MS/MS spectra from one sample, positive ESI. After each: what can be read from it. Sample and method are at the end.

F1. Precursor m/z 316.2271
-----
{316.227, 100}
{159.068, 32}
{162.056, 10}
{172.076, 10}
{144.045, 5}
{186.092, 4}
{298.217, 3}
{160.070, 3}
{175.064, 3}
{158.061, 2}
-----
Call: Likely formula C20H29NO2 ([M+H]+, ion C20H30NO2+). Class: Quinolines and derivatives. Estimated probability 0.99. Retention time: 417 s.
Annotated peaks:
- 316.227 = C20H30NO2+ (precursor)
- 186.092 = C12H12NO+
- 172.076 = C11H10NO+
- 162.056 = C9H8NO2+
- 159.068 = C10H9NO+•
- 144.045 = C9H6NO+
Structure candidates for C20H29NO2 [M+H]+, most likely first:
- CCCCCCCCCCCc1cc(O)c2ccccc2[n+]1[O-] (in silico) 13%
- something else 87%

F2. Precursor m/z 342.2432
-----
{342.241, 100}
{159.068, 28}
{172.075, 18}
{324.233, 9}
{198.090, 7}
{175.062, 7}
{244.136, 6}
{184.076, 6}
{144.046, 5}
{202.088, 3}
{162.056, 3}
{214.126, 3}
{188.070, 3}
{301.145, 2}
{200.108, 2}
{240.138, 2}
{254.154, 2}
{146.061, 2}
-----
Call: Likely formula C22H31NO2 ([M+H]+, ion C22H32NO2+). Class: Quinolines and derivatives. Estimated probability 0.94. Retention time: 430 s.
Annotated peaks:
- 342.241 = C22H32NO2+ (precursor)
- 324.233 = C22H30NO+ loss of H2O
- 254.154 = C17H20NO+ loss of C5H12O
- 240.138 = C16H18NO+
- 188.070 = C11H10NO2+
- 184.076 = C12H10NO+
- 175.062 = C10H9NO2+•
- 172.075 = C11H10NO+
- 159.068 = C10H9NO+•

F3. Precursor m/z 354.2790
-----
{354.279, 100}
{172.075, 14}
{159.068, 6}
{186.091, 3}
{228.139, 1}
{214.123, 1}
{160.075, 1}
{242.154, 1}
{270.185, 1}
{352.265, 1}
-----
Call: Likely formula C24H35NO ([M+H]+, ion C24H36NO+). Estimated probability 0.98. Retention time: 484 s.
Annotated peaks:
- 354.279 = C24H36NO+ (precursor)
- 270.185 = C18H24NO+ loss of C6H12
- 242.154 = C16H20NO+
- 228.139 = C15H18NO+
- 214.123 = C14H16NO+
- 186.091 = C12H12NO+
- 172.075 = C11H10NO+
- 160.075 = C10H10NO+
- 159.068 = C10H9NO+•
Structure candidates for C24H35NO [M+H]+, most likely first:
- CCCCCCCCC=CCCCCCc1cc(=O)c2ccccc2[nH]1 (in silico) 12%
- something else 88%

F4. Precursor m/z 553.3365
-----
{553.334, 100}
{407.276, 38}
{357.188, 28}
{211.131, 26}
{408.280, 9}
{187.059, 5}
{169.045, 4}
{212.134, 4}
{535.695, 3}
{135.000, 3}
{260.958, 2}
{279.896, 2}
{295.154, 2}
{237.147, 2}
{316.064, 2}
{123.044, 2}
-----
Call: Likely formula C28H50O9 ([M+Na]+, ion C28H50NaO9+). Class: Fatty Acyls. Estimated probability 0.98. Retention time: 461 s.
Annotated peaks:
- 553.334 = C28H50NaO9+ (precursor)
- 407.276 = C22H40NaO5+
- 357.188 = C16H30NaO7+
- 295.154 = C16H23O5+
- 237.147 = C14H21O3+
- 211.131 = C10H20NaO3+
- 123.044 = C7H7O2+
Structure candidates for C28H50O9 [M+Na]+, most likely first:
- CCCCCCC=CCC(CC(=O)OC(CCCCCCC)CC(=O)O)OC1OC(C)C(O)C(O)C1O 12%
- CCCCCCCC=CC(CC(=O)O)OC(=O)CC(CCCCCCC)OC1OC(C)C(O)C(O)C1O (in silico) 11%
- something else 77%

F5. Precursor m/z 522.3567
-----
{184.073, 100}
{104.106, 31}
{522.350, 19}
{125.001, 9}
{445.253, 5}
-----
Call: lysophosphatidylcholine; LPC 18:1; C26H52NO7P; [M+H]+. Retention time: 415 s.
Annotated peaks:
- 522.350 = C26H53NO7P+ (precursor)
- 184.073 = C5H15NO4P+
- 104.106 = C5H14NO+

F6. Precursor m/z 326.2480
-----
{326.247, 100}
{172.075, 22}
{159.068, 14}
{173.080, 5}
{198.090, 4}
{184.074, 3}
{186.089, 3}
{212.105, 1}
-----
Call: Likely formula C22H31NO ([M+H]+, ion C22H32NO+). Estimated probability 0.95. Retention time: 435 s.
Annotated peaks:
- 326.247 = C22H32NO+ (precursor)
- 198.090 = C13H12NO+
- 172.075 = C11H10NO+
- 159.068 = C10H9NO+•
Structure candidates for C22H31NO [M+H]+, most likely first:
- 2-[(E)-tridec-4-enyl]-1H-quinolin-4-one, CCCCCCCCC=CCCCc1cc(=O)c2ccccc2[nH]1 30%
- something else 70%

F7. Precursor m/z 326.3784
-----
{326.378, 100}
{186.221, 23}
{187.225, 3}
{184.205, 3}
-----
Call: [M]+ of C22H48N: Didecyl-dimethylammonium, CCCCCCCCCC[N+](C)(C)CCCCCCCCCC, or an isomer much like it. Estimated probability 0.96. Retention time: 425 s.
Annotated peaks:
- 326.378 = C22H48N+ (precursor)
- 186.221 = C12H28N+
- 184.205 = C12H26N+
Structure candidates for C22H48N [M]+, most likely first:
- Didecyl-dimethylammonium, CCCCCCCCCC[N+](C)(C)CCCCCCCCCC 96%
- something else 4%

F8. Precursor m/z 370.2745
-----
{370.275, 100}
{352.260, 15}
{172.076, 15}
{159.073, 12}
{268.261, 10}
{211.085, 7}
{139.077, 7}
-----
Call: Not annotated. Retention time: 479 s.

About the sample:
Species: Pseudomonas aeruginosa
MS platform: impact HD
Preparation in this study: Cultures in SCFM2 at 37 C for 48 h, extracted with ethyl acetate/methanol, dried, resuspended in methanol. Kinetex C18 UPLC, water-acetonitrile gradient with formic acid, Bruker Maxis II qTOF, positive ion data-dependent MS/MS.
Strain: PAO1
Medium: dialyzed mucin SCFM2 artificial sputum medium
Time: 48 h
Material: culture in artificial sputum medium
Project: Pseudomonas aeruginosa Strains in dBSM SCFM2
